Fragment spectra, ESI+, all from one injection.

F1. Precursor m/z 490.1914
85.0281 4
120.0812 16 C8H10N+
127.0379 4 C6H7O3+
132.0801 16 C9H10N+
133.0823 4
143.0577 4
145.0486 5 C6H9O4+
161.0700 5
166.0854 27 C9H12NO2+
178.0850 12 C10H12NO2+
202.0783 3
244.0975 10
246.1122 7 C14H16NO3+
264.1223 31 C14H18NO4+
265.1281 8
282.1334 4
292.1176 45 C15H18NO5+
293.1189 11
310.1278 100 C15H20NO6+
311.1309 18
312.1345 5
472.1818 7 C21H30NO11+ (loss of H2O)
Which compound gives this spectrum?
Ion C21H32NO12+, likely [M+H]+ of C21H31NO12; structure open. Class: Carboxylic acids and derivatives. Confidence 0.99. RT = 0.5 min.
Candidates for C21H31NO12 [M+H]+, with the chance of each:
  O=C(O)C(Cc1ccccc1)NCC1(O)OCC(O)C(OC2OC(CO)C(O)C(O)C2O)C1O, p=24%
  O=C(O)C(Cc1ccccc1)NCC1(O)OC(CO)C(OC2OC(CO)C(O)C(O)C2O)C1O (in silico), p=6%
  none of these, p=70%

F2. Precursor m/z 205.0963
91.0536 8 C7H7+
103.0539 2
115.0534 15 C9H7+ (loss of C2H6N2O2)
116.0568 3
117.0589 11
118.0645 100 C8H8N+ (loss of C3H5NO2)
119.0680 8
130.0641 22 C9H8N+ indolylmethyl (quinolinium)
131.0695 4
132.0798 34 C9H10N+ (loss of C2H3NO2)
142.0640 22 C10H8N+ (loss of CH5NO2)
143.0720 49 C10H9N+•
144.0793 49 C10H10N+ (loss of CH3NO2)
145.0832 5
146.0589 88 C9H8NO+ (loss of C2H5NO)
147.0629 7
155.0589 3
159.0905 17 C10H11N2+ tryptophan immonium
160.0747 2
170.0593 16 C11H8NO+ (loss of H2O + NH3)
188.0691 14 C11H10NO2+ (loss of NH3)
189.0740 3
Which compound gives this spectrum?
C11H12N2O2, seen as [M+H]+. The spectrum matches Tryptophan, NC(Cc1c[nH]c2ccccc12)C(=O)O (MSI level 2). RT = 0.9 min

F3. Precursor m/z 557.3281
70.0668 5
129.0637 7
136.0751 10 C8H10NO+
157.1314 16
169.1331 4
171.1111 15
177.0863 20 C6H13N2O4+
185.1287 41 C9H17N2O2+
186.1319 5
187.0801 4
197.1286 3
199.1074 32 C9H15N2O3+
245.1111 8
256.1302 8
260.1389 16 C14H18N3O2+
261.1453 4
269.1142 4 C13H13N6O+
274.1382 100 C11H20N3O5+
275.1436 12
284.1956 4
288.1356 8
373.2082 10
Annotation?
Ion C25H45N6O8+, likely [M+H]+ of C25H44N6O8; structure open. Class: Polypeptides. Confidence 0.96. RT = 3.4 min

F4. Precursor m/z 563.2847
127.0878 8
161.0931 15 C9H11N3+•
173.1289 63
174.1347 8
175.0886 27 C7H15N2OS+
185.1280 6 C9H17N2O2+
201.1221 82 C9H17N2O3+
203.0847 28
254.1479 7 C12H20N3O3+
272.1593 100 C12H22N3O4+
273.1624 19
274.1225 9
292.1303 15
343.1481 5 C15H23N2O7+
343.2000 6
403.2020 10
Identity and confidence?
Ion C23H43N6O8S+, likely [M+H]+ of C23H42N6O8S; structure open. Class: Polypeptides. Confidence 0.98. RT = 3.4 min

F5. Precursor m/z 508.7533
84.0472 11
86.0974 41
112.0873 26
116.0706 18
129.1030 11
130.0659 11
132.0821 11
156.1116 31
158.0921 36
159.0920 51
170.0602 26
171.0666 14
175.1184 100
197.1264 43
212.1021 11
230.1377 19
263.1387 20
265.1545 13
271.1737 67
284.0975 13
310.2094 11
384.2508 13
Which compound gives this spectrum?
Not annotated. RT = 3.6 min

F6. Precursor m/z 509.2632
86.0966 9 C5H12N+
101.0718 6
120.0808 8 C8H10N+
143.1185 5
166.0824 12 C4H12N3O4+
187.1433 100 C9H19N2O2+
188.1475 13
215.1375 16 C10H19N2O3+
231.1130 9 C13H15N2O2+
232.1151 6
277.1150 19
278.1192 10
Which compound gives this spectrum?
Ion formula C24H37N4O8+; adduct and structure open. Confidence 0.96. RT = 3.9 min

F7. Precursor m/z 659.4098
86.0969 9 C5H12N+
120.0807 8 C8H10N+
185.1649 8 C10H21N2O+
187.1071 35 C8H15N2O3+
188.1113 3
199.1442 3
213.1601 6 C11H21N2O2+
233.1629 38 C14H21N2O+
234.1671 7
247.1406 4
261.1589 100 C15H21N2O2+
262.1614 19
263.1373 5 C14H19N2O3+
300.1904 8 C14H26N3O4+
315.2040 4
360.1964 20 C24H26NO2+
360.2287 58
361.1954 3
361.2320 17
445.3174 6
473.3078 8
474.3124 3
Which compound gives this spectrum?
Ion C34H55N6O7+, likely [M+H]+ of C34H54N6O7; structure open. Class: Polypeptides. Confidence 0.95. RT = 4.4 min

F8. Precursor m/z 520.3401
86.0973 5
104.1064 23 C5H14NO+
105.1106 1
124.9990 7 C2H6O4P+
166.0641 1
184.0726 100 C5H15NO4P+
185.0763 5
258.1098 4
337.2704 3
502.3287 4
503.3302 1
520.3387 23 precursor
Identity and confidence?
LPC 18:2, C26H50NO7P, [M+H]+; lysophosphatidylcholine by its class-specific fragments. The chain is known only by its carbons and double bonds. RT = 6.8 min

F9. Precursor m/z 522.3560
104.1071 15 C5H14NO+
124.9978 8
184.0717 100 C5H15NO4P+
185.0781 5
339.2896 4 C21H39O3+
504.3394 5
522.3562 26 precursor
Best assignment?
LPC 18:1, C26H52NO7P, [M+H]+; lysophosphatidylcholine by its class-specific fragments. RT = 7.2 min

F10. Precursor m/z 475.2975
147.1151 5
223.0647 5
251.0445 87 C12H12O4P+
252.0490 8
299.0605 6
307.1089 98 C16H20O4P+
308.1129 13
363.1713 100 C20H28O4P+
364.1711 15
419.2348 10 C24H36O4P+ (loss of C4H8)
420.2344 6
Annotation?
Ion C28H44O4P+, likely [M+H]+ of C28H43O4P; structure open. Class: Organic phosphoric acids and derivatives. Confidence 0.90. RT = 8.3 min.
Candidates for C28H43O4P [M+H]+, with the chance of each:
  bis(2,4-ditert-butylphenyl) hydrogen phosphate, CC(C)(C)c1ccc(OP(=O)(O)Oc2ccc(C(C)(C)C)cc2C(C)(C)C)c(C(C)(C)C)c1, p=30%
  bis(2,6-ditert-butylphenyl) hydrogen phosphate, CC(C)(C)c1cccc(C(C)(C)C)c1OP(=O)(O)Oc1c(C(C)(C)C)cccc1C(C)(C)C, p=7%
  CC(C)(C)CC(C)(C)c1ccc(OP(=O)(O)Oc2ccc(C(C)(C)CC(C)(C)C)cc2)cc1, p=4%
  bis(3,5-ditert-butylphenyl) hydrogen phosphate, CC(C)(C)c1cc(OP(=O)(O)Oc2cc(C(C)(C)C)cc(C(C)(C)C)c2)cc(C(C)(C)C)c1, p=3%
  none of these, p=56%

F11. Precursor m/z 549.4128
71.0870 1
85.1016 1
95.0856 2 C7H11+
109.1026 1
127.1113 7 C8H15O+
128.1161 1
137.1319 2 C10H17+
155.1425 15 C10H19O+
156.1456 2
355.2842 36 C21H39O4+
356.2875 9
357.2939 1
377.2661 16 C21H38NaO4+
378.2701 5
379.2704 1
383.3144 16 C23H43O4+
384.3183 4
385.3196 1
405.2979 8 C23H42NaO4+
406.2967 2
549.4128 100 precursor
What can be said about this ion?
Ion C31H58NaO6+, likely [M+Na]+ of C31H58O6; structure open. Class: Glycerolipids. Confidence 0.99. RT = 11.2 min

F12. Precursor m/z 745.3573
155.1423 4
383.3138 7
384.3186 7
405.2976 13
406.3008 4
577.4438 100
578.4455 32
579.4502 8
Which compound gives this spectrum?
No annotation. RT = 11.7 min

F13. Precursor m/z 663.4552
383.1465 6
439.2060 31
440.2085 8
495.2649 100 C30H40O4P+
496.2651 37
497.2495 5
551.3286 74 C34H48O4P+
552.3317 26
553.3369 8
607.3918 37 C38H56O4P+ (loss of C4H8)
608.3951 18
663.4558 17 precursor
Annotation?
Level 2: Tris(2,4-di-tert-butylphenyl)phosphate | C42H63O4P | [M+H]+ | c1cc(C(C)(C)C)cc(C(C)(C)C)c1OP(=O)(Oc1ccc(C(C)(C)C)cc1C(C)(C)C)Oc1ccc(C(C)(C)C)cc1C(C)(C)C. RT = 11.8 min

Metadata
Source given for the study: food metagenome
Acquired on: maXis
Extract: ethanol-water (9:1)
Material: beverage
Method: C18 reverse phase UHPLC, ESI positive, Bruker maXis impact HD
Food category: beverage_nonalcoholic
Setting: liquid
Title: GFOP - Food - Beverage - Data set 1
Repository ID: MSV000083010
